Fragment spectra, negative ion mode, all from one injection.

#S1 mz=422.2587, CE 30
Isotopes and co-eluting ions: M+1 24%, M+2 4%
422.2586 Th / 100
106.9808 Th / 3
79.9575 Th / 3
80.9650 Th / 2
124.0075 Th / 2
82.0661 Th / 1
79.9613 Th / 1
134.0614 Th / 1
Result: Likely formula C20H41NO6S ([M-H]-, ion C20H40NO6S-). Class: Fatty Acyls. (p = 0.81). Retention time: 11.9 min.
Fragment ions: 422.2586 C20H40NO6S- (precursor) | 134.0614 C8H8NO- | 124.0075 C2H6NO3S- | 106.9808 C2H3O3S- | 82.0661 C5H8N- | 80.9650 HO3S-

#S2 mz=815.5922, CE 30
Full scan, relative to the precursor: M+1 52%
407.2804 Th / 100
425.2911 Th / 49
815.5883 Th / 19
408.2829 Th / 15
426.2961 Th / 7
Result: Unassigned. Retention time: 12.0 min.

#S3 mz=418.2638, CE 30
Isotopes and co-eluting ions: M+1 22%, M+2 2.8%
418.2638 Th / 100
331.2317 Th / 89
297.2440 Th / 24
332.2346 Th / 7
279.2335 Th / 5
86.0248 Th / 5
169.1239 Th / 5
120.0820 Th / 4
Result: Likely formula C21H41NO5S ([M-H]-, ion C21H40NO5S-). (p = 0.99). Retention time: 11.9 min.
Fragment ions: 418.2638 C21H40NO5S- (precursor) | 331.2317 C18H35O3S- loss of C3H5NO2 | 297.2440 C18H33O3- | 279.2335 C18H31O2- | 169.1239 C10H17O2- | 120.0820 C8H10N- | 86.0248 C3H4NO2-

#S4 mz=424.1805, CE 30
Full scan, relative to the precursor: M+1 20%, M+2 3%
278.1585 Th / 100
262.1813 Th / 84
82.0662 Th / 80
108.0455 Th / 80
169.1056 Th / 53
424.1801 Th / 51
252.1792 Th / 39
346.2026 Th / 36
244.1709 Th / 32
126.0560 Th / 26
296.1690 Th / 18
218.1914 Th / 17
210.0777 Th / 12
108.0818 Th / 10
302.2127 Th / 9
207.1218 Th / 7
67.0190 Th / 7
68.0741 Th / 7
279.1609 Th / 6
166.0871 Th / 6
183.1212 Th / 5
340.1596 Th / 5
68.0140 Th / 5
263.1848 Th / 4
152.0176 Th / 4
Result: The ion is best explained as C21H30NO6S-. Retention time: 12.1 min.
Fragment ions: 424.1801 C21H30NO6S- (precursor) | 346.2026 C20H28NO4- loss of CH2O2S | 340.1596 C17H26NO4S- loss of C4H4O2 | 302.2127 C19H28NO2- | 296.1690 C16H26NO2S- | 278.1585 C16H24NOS- | 262.1813 C16H24NO2- | 252.1792 C15H26NS- | 244.1709 C16H22NO- | 218.1914 C15H24N- | 210.0777 C10H12NO4- | 207.1218 C13H19S- | 183.1212 C11H19S- | 169.1056 C10H17S- | 166.0871 C9H12NO2- | 152.0176 C7H6NOS- | 126.0560 C6H8NO2- | 108.0818 C7H10N- | 108.0455 C6H6NO- | 82.0662 C5H8N- | 68.0140 C3H2NO- | 67.0190 C4H3O-

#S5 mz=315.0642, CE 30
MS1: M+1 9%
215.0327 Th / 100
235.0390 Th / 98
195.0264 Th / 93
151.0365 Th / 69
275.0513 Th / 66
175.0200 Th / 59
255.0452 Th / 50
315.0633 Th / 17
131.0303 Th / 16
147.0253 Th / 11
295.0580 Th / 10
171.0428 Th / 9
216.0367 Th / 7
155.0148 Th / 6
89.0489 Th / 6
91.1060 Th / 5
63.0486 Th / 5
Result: Unassigned. Retention time: 11.9 min.

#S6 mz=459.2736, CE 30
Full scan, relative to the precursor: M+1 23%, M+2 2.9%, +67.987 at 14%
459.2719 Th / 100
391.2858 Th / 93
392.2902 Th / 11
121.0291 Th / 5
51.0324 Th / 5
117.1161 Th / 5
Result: Ion formula C25H40NaO6-; adduct and structure open. Another ion of the same compound would help confirm this. (p = 0.91). Retention time: 12.2 min.
Fragment ions: 459.2719 C25H40NaO6- (precursor) | 391.2858 C24H39O4- loss of CHNaO2 | 121.0291 C7H5O2-

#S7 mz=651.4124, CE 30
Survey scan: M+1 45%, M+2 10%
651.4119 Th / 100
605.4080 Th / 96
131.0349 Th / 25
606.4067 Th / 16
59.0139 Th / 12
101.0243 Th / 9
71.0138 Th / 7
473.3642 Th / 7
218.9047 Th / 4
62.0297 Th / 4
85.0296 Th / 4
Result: Ion formula C36H59O10-; adduct and structure open. Class: Prenol lipids. (p = 1.00). Retention time: 12.1 min.
Fragment ions: 651.4119 C36H59O10- (precursor) | 605.4080 C35H57O8- loss of CH2O2 | 473.3642 C30H49O4- | 131.0349 C5H7O4- | 101.0243 C4H5O3- | 85.0296 C4H5O2- | 71.0138 C3H3O2- | 59.0139 C2H3O2-

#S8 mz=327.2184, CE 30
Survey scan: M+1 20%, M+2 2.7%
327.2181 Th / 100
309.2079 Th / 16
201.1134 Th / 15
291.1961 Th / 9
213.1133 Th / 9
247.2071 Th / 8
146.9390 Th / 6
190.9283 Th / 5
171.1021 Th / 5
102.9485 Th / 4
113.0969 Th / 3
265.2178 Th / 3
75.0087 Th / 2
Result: Likely formula C18H32O5 ([M-H]-, ion C18H31O5-). (p = 0.94). Retention time: 12.0 min.
Fragment ions: 327.2181 C18H31O5- (precursor) | 309.2079 C18H29O4- loss of H2O | 291.1961 C18H27O3- loss of 2 H2O | 265.2178 C17H29O2- loss of CH2O3 | 247.2071 C17H27O- loss of CH4O4 | 213.1133 C11H17O4- | 201.1134 C10H17O4- | 171.1021 C9H15O3- | 113.0969 C7H13O- | 75.0087 C2H3O3-
Chance of each structure for C18H32O5 [M-H]-: CCCCCC(O)C1C=CC(CCCCCCCC(=O)O)OO1 (0.08) | none of these (0.92)

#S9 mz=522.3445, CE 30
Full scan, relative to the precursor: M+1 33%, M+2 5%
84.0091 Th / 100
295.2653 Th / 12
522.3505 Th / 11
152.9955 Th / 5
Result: Not annotated. Retention time: 12.1 min.

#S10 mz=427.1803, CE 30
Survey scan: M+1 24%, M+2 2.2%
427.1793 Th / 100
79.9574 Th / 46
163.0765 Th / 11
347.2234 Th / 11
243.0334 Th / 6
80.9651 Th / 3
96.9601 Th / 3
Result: Likely formula C21H32O7S ([M-H]-, ion C21H31O7S-). (p = 0.98). Retention time: 12.1 min.
Fragment ions: 427.1793 C21H31O7S- (precursor) | 347.2234 C21H31O4- loss of SO3 | 243.0334 C10H11O5S- | 163.0765 C10H11O2- | 96.9601 HO4S- | 80.9651 HO3S-
Chance of each structure for C21H32O7S [M-H]-: Cc1c(C)c2c(c(C)c1OS(=O)(=O)O)CCC(C)(CCCC(C)CCC(=O)O)O2 (in silico) (0.19) | none of these (0.81)

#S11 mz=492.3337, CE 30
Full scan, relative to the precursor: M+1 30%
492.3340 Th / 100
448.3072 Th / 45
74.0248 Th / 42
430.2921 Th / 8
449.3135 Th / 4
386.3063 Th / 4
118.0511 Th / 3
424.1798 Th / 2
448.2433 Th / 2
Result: Likely formula C28H47NO6 ([M-H]-, ion C28H46NO6-). Class: Steroids and steroid derivatives. (p = 0.99). Retention time: 12.1 min.
Fragment ions: 492.3340 C28H46NO6- (precursor) | 448.3072 C26H42NO5- loss of C2H4O | 386.3063 C25H40NO2- | 118.0511 C4H8NO3- | 74.0248 C2H4NO2-
Chance of each structure for C28H47NO6 [M-H]-: Thr-UDCA, CC(O)C(NC(=O)CCC(C)C1CCC2C3C(O)CC4CC(O)CCC4(C)C3CCC12C)C(=O)O (0.11) | Thr-HDCA, CC(O)C(NC(=O)CCC(C)C1CCC2C3CC(O)C4CC(O)CCC4(C)C3CCC12C)C(=O)O (in silico) (0.03) | none of these (0.86)

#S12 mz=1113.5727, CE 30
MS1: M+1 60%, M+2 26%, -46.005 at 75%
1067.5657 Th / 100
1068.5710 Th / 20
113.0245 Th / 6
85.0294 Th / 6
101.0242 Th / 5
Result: Ion formula probably C52H89O25-. (p = 0.78). Retention time: 12.2 min.
Fragment ions: 1067.5657 C51H87O23- loss of CH2O2 | 113.0245 C5H5O3- | 101.0242 C4H5O3- | 85.0294 C4H5O2-

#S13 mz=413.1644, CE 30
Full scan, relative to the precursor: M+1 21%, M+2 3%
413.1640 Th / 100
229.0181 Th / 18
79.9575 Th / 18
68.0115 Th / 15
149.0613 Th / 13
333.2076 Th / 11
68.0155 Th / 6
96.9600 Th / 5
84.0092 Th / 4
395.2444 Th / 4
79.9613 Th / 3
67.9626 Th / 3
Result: Ion formula C20H29O7S-; adduct and structure open. (p = 0.94). Retention time: 12.0 min.
Fragment ions: 413.1640 C20H29O7S- (precursor) | 333.2076 C20H29O4- loss of SO3 | 229.0181 C9H9O5S- | 149.0613 C9H9O2- | 96.9600 HO4S-

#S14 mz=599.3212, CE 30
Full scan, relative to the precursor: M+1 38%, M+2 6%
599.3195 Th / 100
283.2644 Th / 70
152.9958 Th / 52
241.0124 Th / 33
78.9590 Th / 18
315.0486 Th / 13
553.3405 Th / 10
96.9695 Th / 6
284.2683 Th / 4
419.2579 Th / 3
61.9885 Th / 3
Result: lysophosphatidylinositol; LPI 18:0; C27H53O12P; [M-H]-. Retention time: 12.1 min.
Fragment ions: 599.3195 C27H52O12P- (precursor) | 419.2579 C21H40O6P- | 315.0486 C9H16O10P- | 283.2644 C18H35O2- | 241.0124 C6H10O8P- | 152.9958 C3H6O5P- | 96.9695 H2O4P- | 78.9590 O3P-

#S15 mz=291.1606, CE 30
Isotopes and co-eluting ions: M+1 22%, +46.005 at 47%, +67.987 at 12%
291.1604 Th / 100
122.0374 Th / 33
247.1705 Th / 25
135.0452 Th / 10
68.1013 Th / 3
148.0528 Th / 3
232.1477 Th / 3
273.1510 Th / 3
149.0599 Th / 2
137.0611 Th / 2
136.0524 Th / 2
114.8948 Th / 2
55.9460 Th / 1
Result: Likely formula C17H24O4 ([M-H]-, ion C17H23O4-). (p = 0.99). Retention time: 12.1 min.
Fragment ions: 291.1604 C17H23O4- (precursor) | 247.1705 C16H23O2- loss of CO2 | 149.0599 C9H9O2- | 137.0611 C8H9O2- | 135.0452 C8H7O2- | 122.0374 C7H6O2-•
Chance of each structure for C17H24O4 [M-H]-: Cc1cc(O)cc2c1OC(C)(CCCC(C)C(=O)O)CC2 (0.49) | CCC(CC1(C)CCc2cc(O)c(C)c(C)c2O1)C(=O)O (0.04) | none of these (0.47)

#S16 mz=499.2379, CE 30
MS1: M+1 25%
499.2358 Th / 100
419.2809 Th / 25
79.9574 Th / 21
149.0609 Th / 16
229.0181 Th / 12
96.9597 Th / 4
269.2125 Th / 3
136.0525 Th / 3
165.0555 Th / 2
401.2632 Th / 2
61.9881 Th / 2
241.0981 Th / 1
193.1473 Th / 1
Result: Likely formula C25H40O8S ([M-H]-, ion C25H39O8S-). (p = 0.99). Retention time: 12.0 min.
Fragment ions: 499.2358 C25H39O8S- (precursor) | 419.2809 C25H39O5- loss of SO3 | 269.2125 C16H29O3- | 229.0181 C9H9O5S- | 165.0555 C9H9O3- | 149.0609 C9H9O2- | 136.0525 C8H8O2-• | 96.9597 HO4S-

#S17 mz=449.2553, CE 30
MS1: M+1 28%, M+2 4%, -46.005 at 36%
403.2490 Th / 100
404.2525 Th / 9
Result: Ion formula C25H37O7-; adduct and structure open. (p = 0.95). Retention time: 11.8 min.
Fragment ions: 403.2490 C24H35O5- loss of CH2O2

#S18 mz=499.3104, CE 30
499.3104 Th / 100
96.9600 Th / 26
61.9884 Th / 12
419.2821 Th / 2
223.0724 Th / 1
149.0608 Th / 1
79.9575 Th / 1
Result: Ion formula C27H47O6S-; adduct and structure open. Class: Steroids and steroid derivatives. (p = 0.97). Retention time: 12.1 min.
Fragment ions: 499.3104 C27H47O6S- (precursor) | 419.2821 C22H43O5S- loss of C5H4O | 149.0608 C9H9O2- | 96.9600 HO4S-

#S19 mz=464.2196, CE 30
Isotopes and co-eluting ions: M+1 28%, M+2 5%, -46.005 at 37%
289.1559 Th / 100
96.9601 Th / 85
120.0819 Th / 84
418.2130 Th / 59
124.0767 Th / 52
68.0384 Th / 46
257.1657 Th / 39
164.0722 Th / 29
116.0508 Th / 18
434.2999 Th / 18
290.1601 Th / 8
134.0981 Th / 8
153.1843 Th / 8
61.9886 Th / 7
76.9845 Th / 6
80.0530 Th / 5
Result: Ion formula C26H30N3O5-; adduct and structure open. (p = 0.94). Retention time: 11.9 min.
Fragment ions: 418.2130 C25H28N3O3- loss of CH2O2 | 289.1559 C16H21N2O3- | 257.1657 C16H21N2O- | 164.0722 C9H10NO2- | 134.0981 C9H12N- | 124.0767 C7H10NO- | 120.0819 C8H10N- | 116.0508 C8H6N-

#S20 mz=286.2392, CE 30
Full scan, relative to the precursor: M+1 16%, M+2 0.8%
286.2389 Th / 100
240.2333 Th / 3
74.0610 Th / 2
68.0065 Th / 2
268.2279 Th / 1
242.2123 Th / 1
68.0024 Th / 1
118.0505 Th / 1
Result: Ion formula C16H32NO3-; adduct and structure open. Class: Carboxylic acids and derivatives. (p = 1.00). Retention time: 12.1 min.
Fragment ions: 286.2389 C16H32NO3- (precursor) | 268.2279 C16H30NO2- loss of H2O | 242.2123 C14H28NO2- loss of C2H4O | 240.2333 C15H30NO- loss of CH2O2 | 118.0505 C4H8NO3- | 74.0610 C3H8NO-

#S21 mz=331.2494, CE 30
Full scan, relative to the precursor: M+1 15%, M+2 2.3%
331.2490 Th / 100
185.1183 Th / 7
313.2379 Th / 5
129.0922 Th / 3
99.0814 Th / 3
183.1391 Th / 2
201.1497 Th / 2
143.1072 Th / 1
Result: Likely formula C18H36O5 ([M-H]-, ion C18H35O5-). Class: Fatty Acyls. (p = 0.99). Retention time: 12.1 min.
Fragment ions: 331.2490 C18H35O5- (precursor) | 313.2379 C18H33O4- loss of H2O | 201.1497 C11H21O3- | 185.1183 C10H17O3- | 183.1391 C11H19O2- | 143.1072 C8H15O2- | 129.0922 C7H13O2- | 99.0814 C6H11O-

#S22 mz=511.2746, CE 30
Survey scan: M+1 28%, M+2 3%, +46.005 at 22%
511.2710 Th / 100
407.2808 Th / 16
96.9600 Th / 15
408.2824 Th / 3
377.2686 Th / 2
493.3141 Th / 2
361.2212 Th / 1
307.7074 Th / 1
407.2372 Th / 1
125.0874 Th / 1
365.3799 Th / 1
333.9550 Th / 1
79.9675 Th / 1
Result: Likely formula C27H44O7S ([M-H]-, ion C27H43O7S-). Class: Steroids and steroid derivatives. (p = 0.95). Retention time: 12.0 min.
Fragment ions: 511.2710 C27H43O7S- (precursor) | 407.2808 C24H39O5- | 377.2686 C23H37O4- | 361.2212 C22H33O2S- | 96.9600 HO4S-
Chance of each structure for C27H44O7S [M-H]-: eurysterol B sulfonic acid, CC(C)CC=CC(C)C1CCC2C1(C)CCC1C23CC(O)C2(O)CC(OS(=O)(=O)O)CCC12CO3 (0.34) | CC(C)C(O)C(=O)CC(C)C1CCC2C3CC(O)C4CC(OS(=O)(=O)O)CCC4(C)C3=CCC12C (0.11) | CC(C)CC(=O)CC(C)(O)C1CCC2C3CC(O)C4CC(OS(=O)(=O)O)CCC4(C)C3=CCC21C (0.10) | CC(C)CC1OC1C(C)C1CCC2C3=CCC4C(OS(=O)(=O)O)C(O)C(O)CC4(C)C3CCC21C (0.08) | none of these (0.37)

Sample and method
Mass spectrometer: Thermo Scientific Q Exactive Plus
